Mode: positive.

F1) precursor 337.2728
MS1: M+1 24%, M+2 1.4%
[55.055; 14 "C4H7+" | 57.034; 14 "C3H5O+" | 67.054; 29 "C5H7+" | 69.070; 30 "C5H9+" | 81.070; 51 "C6H9+" | 83.085; 25 "C6H11+" | 93.070; 14 "C7H9+" | 95.085; 48 "C7H11+" | 97.101; 19 "C7H13+" | 107.086; 12 "C8H11+" | 109.101; 29 "C8H13+" | 121.101; 12 "C9H13+" | 123.117; 18 "C9H15+" | 337.273; 100 "C21H37O3+ precursor"]
The ion is C21H37O3+. May be an in-source fragment. Confidence 1.00. RT = 20.7 min CE 27.5.

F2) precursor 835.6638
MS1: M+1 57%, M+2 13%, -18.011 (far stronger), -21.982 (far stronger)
[86.096; 29 "C5H12N+" | 146.981; 23 "C2H5NaO4P+" | 184.073; 18 | 652.599; 100 "C42H79NNaO2+ loss of C5H14NO4P" | 653.602; 5 | 776.591; 26 "C44H84NNaO6P+ loss of C3H9N"]
[M+Na]+ of SM 42:2;O2, C47H93N2O6P. Confidence 0.95. RT = 20.7 min CE 27.5.

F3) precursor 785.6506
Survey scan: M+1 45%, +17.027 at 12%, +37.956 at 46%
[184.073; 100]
[M+H]+ of SM 40:2;O2, C45H89N2O6P. Confidence 0.97. RT = 20.7 min CE 27.5.

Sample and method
MS platform: Thermo Q Exactive Orbitrap
Run type: pooled QC
Method: positive mode
Sample: chromatography: Reversed phase; Imtakt Cadenza CD-C18 (150 x 2.1mm, 3um); material: Heart; genotype: CHCHD10 S55L Het
Data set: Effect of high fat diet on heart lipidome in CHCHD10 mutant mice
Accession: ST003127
